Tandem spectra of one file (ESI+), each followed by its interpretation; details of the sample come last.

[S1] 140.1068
140.1068 / 1.00 <C8H14NO+ precursor>
122.0963 / 0.10 <C8H12N+>
95.0854 / 0.10 <C7H11+>
123.0803 / 0.10 <C8H11O+>
112.0756 / 0.09 <C6H10NO+>
111.0677 / 0.07
55.0546 / 0.02 <C4H7+>
84.0444 / 0.02 <C4H6NO+>
56.9652 / 0.01
105.0698 / 0.01 <C8H9+>
Annotation: Composition C8H14NO+; not identified further. Estimated probability 0.99. RT 2.8 min.

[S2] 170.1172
170.1174 / 1.00 <C9H16NO2+ precursor>
152.1069 / 0.63 <C9H14NO+>
110.0964 / 0.14 <C7H12N+>
96.0807 / 0.12 <C6H10N+>
124.0756 / 0.11 <C7H10NO+>
109.1011 / 0.09 <C8H13+>
124.1120 / 0.09 <C8H14N+>
88.9526 / 0.07
107.0854 / 0.05 <C8H11+>
86.0964 / 0.04 <C5H12N+>
Annotation: Likely formula C9H15NO2 ([M+H]+, ion C9H16NO2+). Estimated probability 0.81. RT 2.1 min.

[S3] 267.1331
74.0602 / 1.00 <C3H8NO+>
166.0862 / 0.51 <C9H12NO2+>
120.0807 / 0.46 <C8H10N+>
84.0808 / 0.45 <C5H10N+>
86.0964 / 0.32 <C5H12N+>
72.0810 / 0.18 <C4H10N+>
267.1331 / 0.15 <C13H19N2O4+ precursor>
194.1173 / 0.14
56.0499 / 0.11 <C3H6N+>
167.1154 / 0.10
Annotation: C13H18N2O4, [M+H]+: H-Thr-Phe-OH or an isomer (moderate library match). c1cccc(CC(NC(=O)C(N)C(C)O)C(=O)O)c1. RT 0.6 min.

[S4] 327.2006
89.0596 / 1.00 <C4H9O2+>
133.0858 / 0.48 <C6H13O3+>
116.0705 / 0.19
185.1646 / 0.10
86.0964 / 0.09
177.1119 / 0.08 <C8H17O4+>
72.0809 / 0.07
70.0653 / 0.05
213.1595 / 0.04
327.2007 / 0.04 <C14H31O8+ precursor>
Annotation: [M+H]+ of C14H30O8: heptaethylene glycol, OCCOCCOCCOCCOCCOCCOCCO. Class: Organooxygen compounds. Estimated probability 0.91. RT 2.0 min.
Possible structures for C14H30O8 [M+H]+ (probability): heptaethylene glycol, OCCOCCOCCOCCOCCOCCOCCO (91%); none of these (9%)

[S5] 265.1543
72.0810 / 1.00 <C4H10N+ valine immonium>
120.0806 / 0.18 <C8H10N+ phenylalanine immonium>
86.0964 / 0.17 <C5H12N+>
166.0861 / 0.14 <C9H12NO2+>
84.0808 / 0.08 <C5H10N+>
70.0653 / 0.07 <C4H8N+>
55.0547 / 0.06 <C4H7+>
129.1020 / 0.04
Annotation: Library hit: Valylphenylalanine; C14H20N2O3; [M+H]+; CC(C)C(N)C(=O)NC(Cc1ccccc1)C(=O)O. A positional isomer or stereoisomer could give the same spectrum. RT 2.6 min.

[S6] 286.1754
116.0705 / 1.00 <C5H10NO2+>
86.0964 / 0.73 <C5H12N+>
70.0653 / 0.50 <C4H8N+>
143.1177 / 0.28 <C7H15N2O+>
114.0912 / 0.27 <C6H12NO+>
72.0809 / 0.23 <C4H10N+>
84.0808 / 0.22 <C5H10N+>
129.1020 / 0.10 <C6H13N2O+>
173.0919 / 0.08 <C7H13N2O3+>
187.1073 / 0.07 <C8H15N2O3+>
Annotation: Likely formula C13H23N3O4 ([M+H]+, ion C13H24N3O4+). Class: Carboxylic acids and derivatives. Estimated probability 0.96. RT 2.0 min.
Possible structures for C13H23N3O4 [M+H]+ (probability): Gly-Ile-Pro, CCC(C)C(NC(=O)CN)C(=O)N1CCCC1C(=O)O (33%); CC(C)CC(N)C(=O)NCC(=O)N1CCCC1C(=O)O (4%); Gly-Leu-Pro, CC(C)CC(NC(=O)CN)C(=O)N1CCCC1C(=O)O (4%); none of these (59%)

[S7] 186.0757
126.0548 / 1.00 <C6H8NO2+>
86.0964 / 0.66 <C5H12N+>
181.0648 / 0.45
84.0444 / 0.39 <C4H6NO+>
84.9597 / 0.32
144.0654 / 0.27 <C6H10NO3+>
72.0809 / 0.25 <C4H10N+>
120.0458 / 0.20
84.0808 / 0.18 <C5H10N+>
70.0653 / 0.18 <C4H8N+>
Annotation: Composition C8H12NO4+; not identified further. Estimated probability 1.00. RT 1.7 min.
Possible structures for C8H13NO5 [M+H-H2O]+ (probability): CC(=O)NC1C2OCC(O2)C(O)C1O (16%); none of these (84%)

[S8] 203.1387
86.0964 / 1.00 <C5H12N+>
84.0807 / 0.26 <C5H10N+>
120.0654 / 0.23 <C4H10NO3+>
132.1018 / 0.17 <C6H14NO2+>
72.0810 / 0.16 <C4H10N+>
129.1019 / 0.14 <C6H13N2O+>
184.1329 / 0.14
120.0803 / 0.13 <C8H10N+>
102.0549 / 0.12 <C4H8NO2+>
74.0602 / 0.11 <C3H8NO+>
Annotation: Composition C9H19N2O3+; not identified further. Class: Carboxylic acids and derivatives. Estimated probability 1.00. RT 1.4 min.

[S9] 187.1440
145.1334 / 1.00 <C7H17N2O+>
128.1068 / 0.90 <C7H14NO+>
86.0964 / 0.86 <C5H12N+>
187.1439 / 0.20 <C9H19N2O2+ precursor>
72.0446 / 0.08 <C3H6NO+>
114.0913 / 0.05 <C6H12NO+>
170.1538 / 0.05
146.1371 / 0.04
57.0703 / 0.03
129.1103 / 0.03
Annotation: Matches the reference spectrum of N-(5-acetamidopentyl)acetamide. Formula C9H18N2O2, ion [M+H]+, structure CC(=O)NCCCCCNC(C)=O. (Carboxylic acids and derivatives). RT 0.5 min.

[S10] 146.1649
72.0809 / 1.00 <C4H10N+>
112.1119 / 0.29
86.0964 / 0.23
129.1384 / 0.14 <C7H17N2+>
128.1068 / 0.14
146.1650 / 0.11 <C7H20N3+ precursor>
84.0808 / 0.08
75.0918 / 0.08 <C3H11N2+>
58.0655 / 0.06 <C3H8N+>
72.0446 / 0.04
Annotation: [M+H]+, C7H19N3, C(CN)CNCCCCN, spermidine [level 2] Isomers are not excluded. RT 1.2 min.

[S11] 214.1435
214.1435 / 1.00 <C11H20NO3+ precursor>
124.0756 / 0.66 <C7H10NO+>
138.0912 / 0.48 <C8H12NO+>
178.1225 / 0.39 <C11H16NO+>
150.1276 / 0.26 <C10H16N+>
196.1329 / 0.14 <C11H18NO2+>
209.0599 / 0.13
179.1064 / 0.09 <C11H15O2+>
122.0963 / 0.06 <C8H12N+>
97.0647 / 0.06 <C6H9O+>
Annotation: Composition C11H20NO3+; not identified further. Estimated probability 1.00. RT 2.3 min.

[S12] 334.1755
221.0921 / 1.00 <C11H13N2O3+>
86.0964 / 0.96 <C5H12N+>
175.0865 / 0.79 <C10H11N2O+>
203.0812 / 0.26 <C11H11N2O2+>
70.0653 / 0.23 <C4H8N+>
158.0600 / 0.18 <C10H8NO+>
84.0808 / 0.15 <C5H10N+>
130.0650 / 0.14 <C9H8N+>
159.0916 / 0.11 <C10H11N2+>
116.0705 / 0.10 <C5H10NO2+>
Annotation: Likely formula C17H23N3O4 ([M+H]+, ion C17H24N3O4+). Estimated probability 0.94. RT 2.7 min.
Possible structures for C17H23N3O4 [M+H]+ (probability): CC(C)CC(N)C(=O)NC(CC1C(=O)Nc2ccccc21)C(=O)O (in silico) (11%); none of these (89%)

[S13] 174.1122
86.0964 / 1.00 <C5H12N+>
128.1068 / 0.25 <C7H14NO+>
132.1017 / 0.21 <C6H14NO2+>
90.0549 / 0.09
57.0703 / 0.04
87.0996 / 0.03
70.0653 / 0.03
85.0648 / 0.03
72.0809 / 0.03
Annotation: [M+H]+, C8H15NO3, CC(C)CC(NC(C)=O)C(=O)O, N-acetyl-l-leucine [level 2] The isomer N-Acetyl-D-allo-isoleucine (CCC(C)C(NC(C)=O)C(=O)O) fits about as well. RT 1.8 min.

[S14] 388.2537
89.0596 / 1.00 <C4H9O2+>
133.0858 / 0.57 <C6H13O3+>
177.1119 / 0.15 <C8H17O4+>
371.2272 / 0.13 <C16H35O9+>
87.0440 / 0.04
Annotation: [M+NH4]+ of C16H34O9: Octaethylene glycol, OCCOCCOCCOCCOCCOCCOCCOCCO. Class: Organooxygen compounds. Estimated probability 0.91. RT 2.4 min.
Possible structures for C16H34O9 [M+NH4]+ (probability): Octaethylene glycol, OCCOCCOCCOCCOCCOCCOCCOCCO (91%); none of these (9%)

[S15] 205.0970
188.0703 / 1.00 <C11H10NO2+>
146.0598 / 0.89 <C9H8NO+>
144.0806 / 0.14 <C10H10N+>
118.0649 / 0.10 <C8H8N+>
159.0915 / 0.09 <C10H11N2+>
189.0737 / 0.06
170.0598 / 0.05 <C11H8NO+>
132.0806 / 0.05 <C9H10N+>
147.0633 / 0.04
Annotation: [M+H]+ of Tryptophan (C11H12N2O2); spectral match. NC(Cc1c[nH]c2ccccc12)C(=O)O Could also be O=C(O)CNCc1c[nH]c2ccccc12. RT 0.6 min.

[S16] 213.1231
70.0653 / 1.00 <C4H8N+>
86.0964 / 0.38 <C5H12N+>
213.1227 / 0.35 <C10H17N2O3+ precursor>
84.0807 / 0.29 <C5H10N+>
116.0704 / 0.27 <C5H10NO2+>
185.0707 / 0.20
129.1020 / 0.13 <C6H13N2O+>
72.0809 / 0.12 <C4H10N+>
95.0491 / 0.10 <C6H7O+>
124.0756 / 0.08 <C7H10NO+>
Annotation: Composition C10H17N2O3+; not identified further. Class: Carboxylic acids and derivatives. Estimated probability 0.99. RT 2.5 min.

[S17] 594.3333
89.0596 / 1.00 <C4H9O2+>
133.0858 / 0.64 <C6H13O3+>
86.0964 / 0.26
415.2537 / 0.18 <C18H39O10+>
177.1120 / 0.17 <C8H17O4+>
70.0653 / 0.14
116.0705 / 0.10
72.0810 / 0.09
84.0807 / 0.08
120.0807 / 0.06
Annotation: Composition C24H52NO15+; not identified further. Class: Organooxygen compounds. Estimated probability 0.99. RT 2.5 min.

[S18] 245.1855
86.0964 / 1.00 <C5H12N+>
129.1021 / 0.12 <C6H13N2O+>
84.0808 / 0.11 <C5H10N+>
245.1856 / 0.08 <C12H25N2O3+ precursor>
130.0861 / 0.05
69.0701 / 0.05
147.1126 / 0.04
132.1018 / 0.03 <C6H14NO2+>
Annotation: [M+H]+ of C12H24N2O3. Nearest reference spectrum Leucylleucine, CC(C)CC(N)C(O)=NC(CC(C)C)C(=O)O; the fit is partial, so an isomer is as likely. Alternative with the same formula: H-Leu-Ile-OH (CCC(C)C(NC(=O)C(N)CC(C)C)C(=O)O). RT 1.1 min.

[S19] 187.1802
86.0964 / 1.00 <C5H12N+>
187.1803 / 0.41 <C10H23N2O+ precursor>
145.1334 / 0.35 <C7H17N2O+>
128.1069 / 0.29 <C7H14NO+>
170.1538 / 0.28 <C10H20NO+>
146.0599 / 0.13
103.1229 / 0.10 <C5H15N2+>
85.0648 / 0.10 <C5H9O+>
57.0703 / 0.08 <C4H9+>
114.0913 / 0.05 <C6H12NO+>
Annotation: Composition C10H23N2O+; not identified further. Estimated probability 1.00. RT 0.6 min.

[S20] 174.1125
100.0756 / 1.00 <C5H10NO+>
90.0549 / 0.61 <C3H8NO2+>
57.0703 / 0.23 <C4H9+>
85.0648 / 0.23 <C5H9O+>
86.0964 / 0.18 <C5H12N+>
156.1019 / 0.12 <C8H14NO2+>
70.0653 / 0.11 <C4H8N+>
72.0446 / 0.08 <C3H6NO+>
114.0912 / 0.07 <C6H12NO+>
116.0705 / 0.06 <C5H10NO2+>
Annotation: Likely formula C8H15NO3 ([M+H]+, ion C8H16NO3+). Estimated probability 0.97. RT 0.7 min.

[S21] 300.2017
89.0596 / 1.00 <C4H9O2+>
133.0858 / 0.53 <C6H13O3+>
283.1744 / 0.29 <C12H27O7+>
116.0704 / 0.22
177.1120 / 0.14
86.0964 / 0.08
157.1335 / 0.08
70.0653 / 0.05
Annotation: Composition C12H30NO7+; not identified further. Class: Organooxygen compounds. Estimated probability 1.00. RT 1.1 min.

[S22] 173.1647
86.0964 / 1.00 <C5H12N+>
173.1647 / 0.44 <C9H21N2O+ precursor>
156.1383 / 0.42 <C9H18NO+>
100.0756 / 0.09 <C5H10NO+>
103.1229 / 0.07 <C5H15N2+>
71.0493 / 0.07 <C4H7O+>
72.0810 / 0.06 <C4H10N+>
114.0913 / 0.04
Annotation: Likely formula C9H20N2O ([M+H]+, ion C9H21N2O+). Class: Carboximidic acids and derivatives. Estimated probability 0.99. RT 0.4 min.
Possible structures for C9H20N2O [M+H]+ (probability): N-(5-aminopentyl)butanamide, CCCC(=O)NCCCCCN (in silico) (11%); N-(5-aminopentyl)-2-methylpropanamide, CC(C)C(=O)NCCCCCN (5%); none of these (84%)

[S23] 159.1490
86.0964 / 1.00 <C5H12N+>
142.1226 / 0.47 <C8H16NO+>
159.1491 / 0.37 <C8H19N2O+ precursor>
86.0601 / 0.15 <C4H8NO+>
132.0807 / 0.11
113.9636 / 0.10
84.0808 / 0.08 <C5H10N+>
128.9506 / 0.06
55.9348 / 0.06
69.0701 / 0.06 <C5H9+>
Annotation: Neutral formula C8H18N2O ([M+H]+); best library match C3:0 Cadaverine, SMILES CCC(=O)NCCCCCN. RT 0.8 min.

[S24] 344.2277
89.0596 / 1.00 <C4H9O2+>
133.0857 / 0.62 <C6H13O3+>
327.2007 / 0.21 <C14H31O8+>
177.1119 / 0.14 <C8H17O4+>
Annotation: [M+NH4]+ of C14H30O8: heptaethylene glycol, OCCOCCOCCOCCOCCOCCOCCO. Class: Organooxygen compounds. Estimated probability 0.96. RT 2.0 min.
Possible structures for C14H30O8 [M+NH4]+ (probability): heptaethylene glycol, OCCOCCOCCOCCOCCOCCOCCO (96%); none of these (4%)

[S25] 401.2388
187.1077 / 1.00 <C8H15N2O3+>
70.0654 / 0.83 <C4H8N+>
86.0964 / 0.35 <C5H12N+>
130.1226 / 0.34 <C7H16NO+>
144.1019 / 0.27 <C7H14NO2+>
187.1436 / 0.24 <C9H19N2O2+>
116.0705 / 0.18 <C5H10NO2+>
72.0810 / 0.12 <C4H10N+>
84.0808 / 0.12 <C5H10N+>
217.1184 / 0.11 <C9H17N2O4+>
Annotation: Likely formula C18H32N4O6 ([M+H]+, ion C18H33N4O6+). Estimated probability 0.93. RT 0.7 min.

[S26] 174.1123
86.0964 / 1.00 <C5H12N+>
90.0549 / 0.78 <C3H8NO2+>
72.0810 / 0.46 <C4H10N+>
128.1068 / 0.43 <C7H14NO+>
57.0703 / 0.41 <C4H9+>
156.1382 / 0.37
70.0653 / 0.31 <C4H8N+>
85.0648 / 0.29 <C5H9O+>
156.1018 / 0.20 <C8H14NO2+>
100.0755 / 0.19 <C5H10NO+>
Annotation: Likely formula C8H15NO3 ([M+H]+, ion C8H16NO3+). Class: Carboxylic acids and derivatives. Estimated probability 0.98. RT 1.3 min.
Possible structures for C8H15NO3 [M+H]+ (probability): 2-(propanoylamino)pentanoic acid, CCCC(NC(=O)CC)C(=O)O (8%); isovalerylalanine, CC(C)CC(=O)NC(C)C(=O)O (5%); none of these (87%)

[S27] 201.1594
145.1334 / 1.00 <C7H17N2O+>
86.0964 / 0.78 <C5H12N+>
128.1068 / 0.67 <C7H14NO+>
159.1491 / 0.28 <C8H19N2O+>
142.1226 / 0.28 <C8H16NO+>
201.1595 / 0.23 <C10H21N2O2+ precursor>
72.0446 / 0.07 <C3H6NO+>
86.0601 / 0.04 <C4H8NO+>
Annotation: C10H20N2O2, [M+H]+, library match (level 2). SMILES C(CCNC(C)=O)CCNC(=O)CC. RT 1.0 min.

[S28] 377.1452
243.0872 / 1.00
377.1451 / 0.85 <C17H21N4O6+ precursor>
69.0337 / 0.13 <C4H5O+>
99.0439 / 0.09 <C5H7O2+>
172.0867 / 0.08 <C10H10N3+>
57.0339 / 0.07 <C3H5O+>
86.0964 / 0.07
216.0767 / 0.06 <C11H10N3O2+>
359.1349 / 0.05 <C17H19N4O5+>
244.0912 / 0.05
Annotation: Neutral formula C17H20N4O6 ([M+H]+); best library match Riboflavin, SMILES Cc1cc2nc3c(O)nc(=O)nc-3n(CC(O)C(O)C(O)CO)c2cc1C. Isomers are not excluded. RT 2.4 min.

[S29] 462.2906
89.0596 / 1.00 <C4H9O2+>
87.0440 / 0.68 <C4H7O2+>
133.0858 / 0.60 <C6H13O3+>
86.0964 / 0.23
131.0701 / 0.20 <C6H11O3+>
70.0653 / 0.20
177.1120 / 0.16 <C8H17O4+>
175.0965 / 0.13 <C8H15O4+>
371.2272 / 0.09 <C16H35O9+>
279.1331 / 0.07
Annotation: Composition C19H44NO11+; not identified further. Estimated probability 0.96. RT 2.6 min.

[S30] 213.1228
70.0654 / 1.00 <C4H8N+>
114.0913 / 0.75 <C6H12NO+>
100.0756 / 0.60 <C5H10NO+>
86.0965 / 0.55 <C5H12N+>
213.1234 / 0.41 <C10H17N2O3+ precursor>
116.0705 / 0.29 <C5H10NO2+>
72.0810 / 0.22 <C4H10N+>
84.0808 / 0.22 <C5H10N+>
195.1117 / 0.12 <C10H15N2O2+>
177.1019 / 0.11 <C10H13N2O+>
Annotation: Composition C10H17N2O3+; not identified further. Estimated probability 0.99. RT 0.8 min.

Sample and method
Source: Homo sapiens
Instrument: Q Exactive
Study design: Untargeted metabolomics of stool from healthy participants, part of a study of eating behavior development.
Clinical group: healthy
Extract: ethanol-water (9:1)
Material: stool
Method: C18 RP-UHPLC, Q Exactive, positive mode
Dataset: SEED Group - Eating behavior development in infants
